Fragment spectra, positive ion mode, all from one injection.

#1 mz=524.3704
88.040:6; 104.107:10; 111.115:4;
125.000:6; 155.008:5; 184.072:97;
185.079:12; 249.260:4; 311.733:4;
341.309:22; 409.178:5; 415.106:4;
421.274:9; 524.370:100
[M+H]+ of LPC 18:0, C26H54NO7P (rule-based lipid annotation). Eluted at 6.9 min.
Annotated peaks: 524.370 = C26H55NO7P+ (precursor); 184.072 = C5H15NO4P+; 125.000 = C2H6O4P+; 111.115 = C8H15+; 104.107 = C5H14NO+; 88.040 = C3H6NO2+

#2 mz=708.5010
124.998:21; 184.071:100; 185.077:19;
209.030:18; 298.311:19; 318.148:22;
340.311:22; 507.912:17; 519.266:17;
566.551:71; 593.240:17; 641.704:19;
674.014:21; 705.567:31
ether phosphatidylcholine; PC O-32:6; C40H70NO7P; [M+H]+. Eluted at 6.6 min.
Annotated peaks: 298.311 = C19H40NO+; 124.998 = C2H6O4P+

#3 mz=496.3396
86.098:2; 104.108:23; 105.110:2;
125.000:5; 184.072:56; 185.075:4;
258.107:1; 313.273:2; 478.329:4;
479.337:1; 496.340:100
Level 3: LPC 16:0 | C24H50NO7P | [M+H]+. Eluted at 6.0 min.
Annotated peaks: 496.340 = C24H51NO7P+ (precursor); 478.329 = C24H49NO6P+ (loss of H2O); 313.273 = C19H37O3+ (loss of C5H14NO4P); 184.072 = C5H15NO4P+; 125.000 = C2H6O4P+; 104.108 = C5H14NO+

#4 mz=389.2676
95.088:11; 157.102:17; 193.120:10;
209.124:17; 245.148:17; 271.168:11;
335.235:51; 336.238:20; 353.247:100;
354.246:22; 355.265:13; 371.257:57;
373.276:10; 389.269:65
Ion formula C24H37O4+; adduct and structure open. Eluted at 4.2 min.
Annotated peaks: 389.269 = C24H37O4+ (precursor); 371.257 = C24H35O3+ (loss of H2O); 353.247 = C24H33O2+ (loss of 2 H2O); 335.235 = C24H31O+ (loss of 3 H2O); 271.168 = C18H23O2+ (loss of C6H14O2); 193.120 = C12H17O2+ (loss of C12H20O2); 157.102 = C12H13+
Structure candidates, most likely first: 7-Ketodeoxycholic acid, CC(CCC(=O)O)C1CCC2C3C(=O)CC4CC(O)CCC4(C)C3CC(O)C12C as [M+H-H2O]+, p=0.07; 3,12-Diketocholanic acid, CC(CCC(=O)O)C1CCC2C3CCC4CC(=O)CCC4(C)C3CC(=O)C12C as [M+H]+, p=0.05; 3beta,7alpha,12alpha-Trihydroxychol-5-en-24-oic Acid, CC(CCC(=O)O)C1CCC2C3C(O)C=C4CC(O)CCC4(C)C3CC(O)C12C as [M+H-H2O]+, p=0.04; none of these, p=0.84

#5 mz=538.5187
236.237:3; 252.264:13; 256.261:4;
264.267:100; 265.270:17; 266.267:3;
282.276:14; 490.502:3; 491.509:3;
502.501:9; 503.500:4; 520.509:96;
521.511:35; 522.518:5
Cer 18:1;O2/16:0, C34H67NO3, [M+H]+; ceramide by its class-specific fragments. Eluted at 9.7 min.
Annotated peaks: 520.509 = C34H66NO2+ (loss of H2O); 264.267 = C18H34N+

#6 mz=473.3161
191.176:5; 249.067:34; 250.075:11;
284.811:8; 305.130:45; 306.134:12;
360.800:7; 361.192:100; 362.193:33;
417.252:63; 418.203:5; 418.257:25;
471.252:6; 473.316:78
Ion C29H46O3P+, likely [M+H]+ of C29H45O3P; structure open. Eluted at 8.2 min.
Annotated peaks: 473.316 = C29H46O3P+ (precursor); 417.252 = C25H38O3P+ (loss of C4H8); 361.192 = C21H30O3P+ (loss of C8H16); 305.130 = C17H22O3P+ (loss of C12H24); 249.067 = C13H14O3P+
Structure candidates for C29H45O3P [M+H]+, most likely first: CC(C)(C)c1ccc(OP(C)(=O)Oc2ccc(C(C)(C)C)cc2C(C)(C)C)c(C(C)(C)C)c1, p=0.25; bis(2,4-ditert-butylphenyl) methyl phosphite, COP(Oc1ccc(C(C)(C)C)cc1C(C)(C)C)Oc1ccc(C(C)(C)C)cc1C(C)(C)C, p=0.14; Cc1cc(C(C)(C)C)c(OP(O)Oc2ccc(C(C)(C)C)cc2C(C)(C)C)c(C(C)(C)C)c1, p=0.11; none of these, p=0.50

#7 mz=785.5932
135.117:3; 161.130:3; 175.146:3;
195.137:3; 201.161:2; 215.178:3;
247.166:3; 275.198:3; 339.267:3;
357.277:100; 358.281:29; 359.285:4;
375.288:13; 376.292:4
Ion formula C48H81O8+; adduct and structure open. Eluted at 5.2 min.
Annotated peaks: 375.288 = C24H39O3+; 357.277 = C24H37O2+

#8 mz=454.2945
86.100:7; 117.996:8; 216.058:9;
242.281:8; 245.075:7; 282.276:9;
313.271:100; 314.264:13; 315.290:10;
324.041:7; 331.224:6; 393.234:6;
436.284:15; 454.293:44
Level 3: LPE 16:0 | C21H44NO7P | [M+H]+. The spectrum gives chain length, not branching or attachment site. Eluted at 5.9 min.
Annotated peaks: 454.293 = C21H45NO7P+ (precursor); 436.284 = C21H43NO6P+ (loss of H2O); 315.290 = C19H39O3+ (loss of C2H6NO4P); 313.271 = C19H37O3+ (loss of C2H8NO4P); 282.276 = C18H36NO+ (loss of C3H9O6P); 242.281 = C16H36N+

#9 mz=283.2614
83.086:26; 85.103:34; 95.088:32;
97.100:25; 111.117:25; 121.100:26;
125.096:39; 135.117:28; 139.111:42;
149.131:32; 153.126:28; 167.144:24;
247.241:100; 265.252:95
Ion formula C18H35O2+; adduct and structure open. Eluted at 6.3 min.
Annotated peaks: 265.252 = C18H33O+ (loss of H2O); 247.241 = C18H31+ (loss of 2 H2O); 153.126 = C10H17O+ (loss of C8H18O); 149.131 = C11H17+ (loss of C7H18O2); 139.111 = C9H15O+ (loss of C9H20O); 135.117 = C10H15+ (loss of C8H20O2); 125.096 = C8H13O+ (loss of C10H22O); 121.100 = C9H13+ (loss of C9H22O2); 111.117 = C8H15+ (loss of C10H20O2); 97.100 = C7H13+ (loss of C11H22O2); 83.086 = C6H11+

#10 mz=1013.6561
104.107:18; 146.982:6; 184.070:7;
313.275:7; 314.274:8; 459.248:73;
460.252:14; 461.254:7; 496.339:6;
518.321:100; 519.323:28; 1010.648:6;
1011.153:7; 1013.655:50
Ion formula C48H100N2NaO14P2+; adduct and structure open. Eluted at 6.1 min.
Annotated peaks: 1013.655 = C48H100N2NaO14P2+ (precursor); 146.982 = C2H5NaO4P+; 104.107 = C5H14NO+

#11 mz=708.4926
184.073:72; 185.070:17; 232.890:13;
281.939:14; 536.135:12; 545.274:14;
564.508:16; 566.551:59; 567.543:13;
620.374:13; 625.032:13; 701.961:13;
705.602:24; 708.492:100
Level 3: PC O-32:6 | C40H70NO7P | [M+H]+. Eluted at 6.6 min.
Annotated peaks: 708.492 = C40H71NO7P+ (precursor); 184.073 = C5H15NO4P+

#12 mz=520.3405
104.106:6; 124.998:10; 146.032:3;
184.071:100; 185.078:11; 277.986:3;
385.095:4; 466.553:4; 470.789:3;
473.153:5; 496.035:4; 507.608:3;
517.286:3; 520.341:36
lysophosphatidylcholine; LPC 18:2; C26H50NO7P; [M+H]+. Eluted at 5.7 min.
Annotated peaks: 520.341 = C26H51NO7P+ (precursor); 184.071 = C5H15NO4P+; 104.106 = C5H14NO+

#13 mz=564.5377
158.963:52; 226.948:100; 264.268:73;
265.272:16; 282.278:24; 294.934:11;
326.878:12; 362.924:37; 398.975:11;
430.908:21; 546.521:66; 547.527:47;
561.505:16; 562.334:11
Level 3: Cer 18:1;O2/18:1 | C36H69NO3 | [M+H]+. Eluted at 9.8 min.
Annotated peaks: 546.521 = C36H68NO2+ (loss of H2O); 282.278 = C18H36NO+; 264.268 = C18H34N+

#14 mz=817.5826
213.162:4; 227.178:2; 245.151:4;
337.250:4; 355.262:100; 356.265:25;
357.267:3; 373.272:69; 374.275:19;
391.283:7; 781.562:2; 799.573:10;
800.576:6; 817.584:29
Ion formula C48H81O10+; adduct and structure open. Eluted at 4.5 min.
Annotated peaks: 817.584 = C48H81O10+ (precursor); 799.573 = C48H79O9+ (loss of H2O); 391.283 = C24H39O4+; 373.272 = C24H37O3+; 355.262 = C24H35O2+; 213.162 = C16H21+
Structure candidates for C24H40O5 [2M+H]+, most likely first: cholic acid, CC(CCC(=O)O)C1CCC2C3C(O)CC4CC(O)CCC4(C)C3CC(O)C12C, p=0.30; none of these, p=0.70

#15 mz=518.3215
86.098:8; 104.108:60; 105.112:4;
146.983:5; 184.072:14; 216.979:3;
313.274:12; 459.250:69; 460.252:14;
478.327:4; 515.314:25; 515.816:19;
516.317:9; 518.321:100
Ion formula C24H50NNaO7P+; adduct and structure open. Possibly an in-source product of scan 10. Eluted at 6.1 min.
Annotated peaks: 518.321 = C24H50NNaO7P+ (precursor); 459.250 = C21H41NaO7P+ (loss of C3H9N); 313.274 = C19H37O3+; 146.983 = C4H4O4P+; 104.108 = C5H14NO+

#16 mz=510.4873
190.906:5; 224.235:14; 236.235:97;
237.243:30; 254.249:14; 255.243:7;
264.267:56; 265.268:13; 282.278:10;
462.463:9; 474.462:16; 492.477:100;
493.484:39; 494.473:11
ceramide; Cer 32:1;O2; C32H63NO3; [M+H]+. Eluted at 9.2 min.
Annotated peaks: 492.477 = C32H62NO2+ (loss of H2O); 474.462 = C32H60NO+ (loss of 2 H2O); 462.463 = C31H60NO+ (loss of CH4O2); 282.278 = C18H36NO+; 264.267 = C18H34N+; 254.249 = C16H32NO+; 236.235 = C16H30N+; 224.235 = C15H30N+

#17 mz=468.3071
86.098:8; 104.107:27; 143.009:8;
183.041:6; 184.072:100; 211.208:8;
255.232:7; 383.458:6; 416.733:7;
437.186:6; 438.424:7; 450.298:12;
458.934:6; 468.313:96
Lipid: LPC 14:0 (C22H46NO7P, [M+H]+). Branching and the place of the chain on the backbone are not determined. Eluted at 5.4 min.
Annotated peaks: 450.298 = C22H45NO6P+ (loss of H2O); 255.232 = C16H31O2+; 184.072 = C5H15NO4P+; 183.041 = C5H12O5P+; 143.009 = C2H8O5P+; 104.107 = C5H14NO+

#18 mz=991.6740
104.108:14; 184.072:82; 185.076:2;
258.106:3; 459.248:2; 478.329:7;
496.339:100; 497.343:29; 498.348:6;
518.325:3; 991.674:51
Ion formula C48H101N2O14P2+; adduct and structure open. Eluted at 6.1 min.
Annotated peaks: 991.674 = C48H101N2O14P2+ (precursor); 184.072 = C5H15NO4P+

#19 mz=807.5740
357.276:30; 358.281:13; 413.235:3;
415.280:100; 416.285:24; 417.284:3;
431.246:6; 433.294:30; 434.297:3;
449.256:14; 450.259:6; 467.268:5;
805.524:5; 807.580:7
Ion formula C48H80NaO8+; adduct and structure open. Eluted at 5.2 min.

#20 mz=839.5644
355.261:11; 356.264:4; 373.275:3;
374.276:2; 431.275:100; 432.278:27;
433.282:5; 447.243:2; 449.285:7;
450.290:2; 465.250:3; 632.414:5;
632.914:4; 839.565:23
Ion formula C48H80NaO10+; adduct and structure open. Likely class: Steroids and steroid derivatives. Eluted at 4.5 min.

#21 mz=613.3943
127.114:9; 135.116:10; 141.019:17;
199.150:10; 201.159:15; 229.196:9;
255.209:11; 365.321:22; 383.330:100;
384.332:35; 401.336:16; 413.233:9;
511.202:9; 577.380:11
Ion formula C33H57O10+; adduct and structure open. Eluted at 4.8 min.
Annotated peaks: 413.233 = C18H37O10+; 383.330 = C27H43O+; 255.209 = C19H27+; 141.019 = C6H5O4+; 135.116 = C10H15+
Structure candidates for C33H56O10 [M+H]+, most likely first: cholestane-3,7,12,25-tetrol-3-glucuronide, CC(CCCC(C)(C)O)C1CCC2C3C(O)CC4CC(OC5OC(C(=O)O)C(O)C(O)C5O)CCC4(C)C3CC(O)C12C, p=0.16; none of these, p=0.84

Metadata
Species: Homo sapiens
Mass spectrometer: impact
Study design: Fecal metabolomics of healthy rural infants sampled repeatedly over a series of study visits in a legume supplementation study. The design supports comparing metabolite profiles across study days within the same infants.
Extract: ethanol-water (9:1)
Time: day 0
Clinical group: healthy
Method: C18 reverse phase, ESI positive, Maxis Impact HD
Material: feces
Study: Malawi Legume Study
